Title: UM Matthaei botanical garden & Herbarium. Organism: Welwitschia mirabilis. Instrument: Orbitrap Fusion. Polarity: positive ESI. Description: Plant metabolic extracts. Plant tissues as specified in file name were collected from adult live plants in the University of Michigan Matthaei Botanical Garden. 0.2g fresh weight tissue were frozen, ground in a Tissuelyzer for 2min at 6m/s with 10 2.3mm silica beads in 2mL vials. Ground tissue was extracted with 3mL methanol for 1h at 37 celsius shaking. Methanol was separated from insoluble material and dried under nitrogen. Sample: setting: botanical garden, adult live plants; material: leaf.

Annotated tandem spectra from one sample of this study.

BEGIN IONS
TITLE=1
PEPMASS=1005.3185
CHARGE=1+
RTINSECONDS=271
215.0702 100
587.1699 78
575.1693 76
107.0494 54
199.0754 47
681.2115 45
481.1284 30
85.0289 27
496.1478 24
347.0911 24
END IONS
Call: Likely formula C54H52O19 ([M+H]+, ion C54H53O19+). Estimated probability 0.93.
Fragment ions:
m/z 85.0289 C4H5O2+
m/z 107.0494 C7H7O+
m/z 199.0754 C13H11O2+
m/z 215.0702 C13H11O3+
m/z 347.0911 C21H15O5+
m/z 481.1284 C29H21O7+
m/z 496.1478 C37H20O2+•
m/z 575.1693 C35H27O8+
m/z 587.1699 C36H27O8+
m/z 681.2115 C42H33O9+

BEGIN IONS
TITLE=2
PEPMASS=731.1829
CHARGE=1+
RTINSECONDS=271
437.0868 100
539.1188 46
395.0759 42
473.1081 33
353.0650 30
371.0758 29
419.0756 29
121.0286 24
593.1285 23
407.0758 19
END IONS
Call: Likely formula C34H34O18 ([M+H]+, ion C34H35O18+). Likely class: Flavonoids. Estimated probability 0.99.
Fragment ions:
m/z 121.0286 C7H5O2+
m/z 353.0650 C19H13O7+
m/z 371.0758 C19H15O8+
m/z 395.0759 C21H15O8+
m/z 407.0758 C22H15O8+
m/z 419.0756 C23H15O8+
m/z 437.0868 C23H17O9+
m/z 473.1081 C23H21O11+
m/z 539.1188 C27H23O12+
m/z 593.1285 C30H25O13+

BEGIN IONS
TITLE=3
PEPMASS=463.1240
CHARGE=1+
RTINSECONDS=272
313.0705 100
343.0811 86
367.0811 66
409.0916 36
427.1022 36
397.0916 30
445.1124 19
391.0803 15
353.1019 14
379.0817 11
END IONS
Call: Ion formula C22H23O11+; adduct and structure open. Likely class: Flavonoids. Estimated probability 1.00.
Fragment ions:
m/z 313.0705 C17H13O6+
m/z 343.0811 C18H15O7+
m/z 353.1019 C20H17O6+
m/z 367.0811 C20H15O7+ loss of C2H8O4
m/z 379.0817 C21H15O7+ loss of CH8O4
m/z 391.0803 C22H15O7+ loss of H8O4
m/z 397.0916 C21H17O8+ loss of CH6O3
m/z 409.0916 C22H17O8+ loss of 3 H2O
m/z 427.1022 C22H19O9+ loss of 2 H2O
m/z 445.1124 C22H21O10+ loss of H2O

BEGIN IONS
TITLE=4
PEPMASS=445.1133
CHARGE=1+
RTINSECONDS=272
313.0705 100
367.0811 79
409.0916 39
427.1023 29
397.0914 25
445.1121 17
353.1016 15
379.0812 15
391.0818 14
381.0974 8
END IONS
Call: Ion formula C22H21O10+; adduct and structure open. Estimated probability 1.00.
Fragment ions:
m/z 313.0705 C17H13O6+
m/z 353.1016 C20H17O6+ loss of C2H4O4
m/z 367.0811 C20H15O7+ loss of C2H6O3
m/z 379.0812 C21H15O7+ loss of CH6O3
m/z 381.0974 C21H17O7+ loss of CH2O2 + H2O
m/z 391.0818 C22H15O7+ loss of 3 H2O
m/z 397.0914 C21H17O8+ loss of CH4O2
m/z 409.0916 C22H17O8+ loss of 2 H2O
m/z 427.1023 C22H19O9+ loss of H2O
m/z 445.1121 C22H21O10+ (precursor)

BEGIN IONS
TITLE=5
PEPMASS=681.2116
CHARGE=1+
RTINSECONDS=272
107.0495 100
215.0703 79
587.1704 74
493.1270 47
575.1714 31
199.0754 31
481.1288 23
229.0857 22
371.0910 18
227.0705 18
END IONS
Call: Ion formula C42H33O9+; adduct and structure open. Estimated probability 1.00.
Fragment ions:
m/z 107.0495 C7H7O+
m/z 199.0754 C13H11O2+
m/z 215.0703 C13H11O3+
m/z 227.0705 C14H11O3+
m/z 229.0857 C14H13O3+
m/z 371.0910 C23H15O5+
m/z 481.1288 C29H21O7+
m/z 493.1270 C30H21O7+
m/z 575.1714 C35H27O8+
m/z 587.1704 C36H27O8+ loss of C6H6O

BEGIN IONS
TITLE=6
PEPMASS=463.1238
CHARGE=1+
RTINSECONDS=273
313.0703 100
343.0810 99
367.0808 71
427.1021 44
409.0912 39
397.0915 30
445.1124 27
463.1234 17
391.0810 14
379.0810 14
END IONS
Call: Ion formula C22H23O11+; adduct and structure open. Estimated probability 1.00.
Fragment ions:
m/z 313.0703 C17H13O6+
m/z 343.0810 C18H15O7+
m/z 367.0808 C20H15O7+ loss of C2H8O4
m/z 379.0810 C21H15O7+ loss of CH8O4
m/z 391.0810 C22H15O7+ loss of H8O4
m/z 397.0915 C21H17O8+ loss of CH6O3
m/z 409.0912 C22H17O8+ loss of 3 H2O
m/z 427.1021 C22H19O9+ loss of 2 H2O
m/z 445.1124 C22H21O10+ loss of H2O
m/z 463.1234 C22H23O11+ (precursor)

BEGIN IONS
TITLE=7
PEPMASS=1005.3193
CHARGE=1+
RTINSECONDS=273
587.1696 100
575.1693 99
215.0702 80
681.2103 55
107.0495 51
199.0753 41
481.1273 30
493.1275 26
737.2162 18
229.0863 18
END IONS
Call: Likely formula C54H52O19 ([M+H]+, ion C54H53O19+). Likely class: 2-arylbenzofuran flavonoids. Estimated probability 0.95.
Fragment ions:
m/z 107.0495 C7H7O+
m/z 199.0753 C13H11O2+
m/z 215.0702 C13H11O3+
m/z 229.0863 C14H13O3+
m/z 481.1273 C29H21O7+
m/z 493.1275 C30H21O7+
m/z 575.1693 C35H27O8+
m/z 587.1696 C36H27O8+
m/z 681.2103 C42H33O9+

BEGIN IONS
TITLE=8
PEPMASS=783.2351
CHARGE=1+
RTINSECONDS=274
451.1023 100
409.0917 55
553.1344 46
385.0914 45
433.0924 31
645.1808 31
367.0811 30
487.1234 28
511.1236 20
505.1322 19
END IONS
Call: Likely formula C35H42O20 ([M+H]+, ion C35H43O20+). Likely class: Flavonoids. Estimated probability 0.99.
Fragment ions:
m/z 367.0811 C20H15O7+
m/z 385.0914 C20H17O8+
m/z 409.0917 C22H17O8+
m/z 451.1023 C24H19O9+
m/z 487.1234 C24H23O11+
m/z 505.1322 C24H25O12+
m/z 511.1236 C26H23O11+
m/z 645.1808 C31H33O15+

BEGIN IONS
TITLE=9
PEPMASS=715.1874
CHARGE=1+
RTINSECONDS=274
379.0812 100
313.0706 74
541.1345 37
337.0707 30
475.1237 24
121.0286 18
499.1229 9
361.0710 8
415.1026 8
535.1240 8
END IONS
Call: Ion formula probably C34H35O17+. Estimated probability 0.89.
Fragment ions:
m/z 121.0286 C7H5O2+
m/z 313.0706 C17H13O6+
m/z 337.0707 C19H13O6+
m/z 361.0710 C21H13O6+
m/z 379.0812 C21H15O7+
m/z 415.1026 C21H19O9+
m/z 475.1237 C23H23O11+
m/z 499.1229 C25H23O11+
m/z 535.1240 C28H23O11+
m/z 541.1345 C27H25O12+

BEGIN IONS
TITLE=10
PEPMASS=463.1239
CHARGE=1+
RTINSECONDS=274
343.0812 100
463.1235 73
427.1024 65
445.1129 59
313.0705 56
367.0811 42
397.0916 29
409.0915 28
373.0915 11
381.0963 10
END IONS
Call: Ion formula C22H23O11+; adduct and structure open. Estimated probability 1.00.
Fragment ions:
m/z 313.0705 C17H13O6+
m/z 343.0812 C18H15O7+
m/z 367.0811 C20H15O7+ loss of C2H8O4
m/z 373.0915 C19H17O8+ loss of C3H6O3
m/z 381.0963 C21H17O7+ loss of CH6O4
m/z 397.0916 C21H17O8+ loss of CH6O3
m/z 409.0915 C22H17O8+ loss of 3 H2O
m/z 427.1024 C22H19O9+ loss of 2 H2O
m/z 445.1129 C22H21O10+ loss of H2O
m/z 463.1235 C22H23O11+ (precursor)

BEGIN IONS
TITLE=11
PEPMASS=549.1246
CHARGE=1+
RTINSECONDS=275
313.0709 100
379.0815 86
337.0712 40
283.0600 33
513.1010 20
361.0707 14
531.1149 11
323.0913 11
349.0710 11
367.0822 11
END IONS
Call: Likely formula C25H24O14 ([M+H]+, ion C25H25O14+). Estimated probability 0.99.
Fragment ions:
m/z 283.0600 C16H11O5+
m/z 313.0709 C17H13O6+
m/z 323.0913 C19H15O5+
m/z 337.0712 C19H13O6+
m/z 349.0710 C20H13O6+
m/z 367.0822 C20H15O7+
m/z 379.0815 C21H15O7+
m/z 513.1010 C25H21O12+ loss of 2 H2O
m/z 531.1149 C25H23O13+ loss of H2O

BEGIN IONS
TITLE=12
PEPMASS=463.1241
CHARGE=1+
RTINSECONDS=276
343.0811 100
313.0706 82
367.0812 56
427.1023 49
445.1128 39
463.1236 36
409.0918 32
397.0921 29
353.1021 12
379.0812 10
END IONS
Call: Ion formula C22H23O11+; adduct and structure open. Likely class: Flavonoids. Estimated probability 1.00.
Fragment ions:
m/z 313.0706 C17H13O6+
m/z 343.0811 C18H15O7+
m/z 353.1021 C20H17O6+
m/z 367.0812 C20H15O7+ loss of C2H8O4
m/z 379.0812 C21H15O7+ loss of CH8O4
m/z 397.0921 C21H17O8+ loss of CH6O3
m/z 409.0918 C22H17O8+ loss of 3 H2O
m/z 427.1023 C22H19O9+ loss of 2 H2O
m/z 445.1128 C22H21O10+ loss of H2O
m/z 463.1236 C22H23O11+ (precursor)
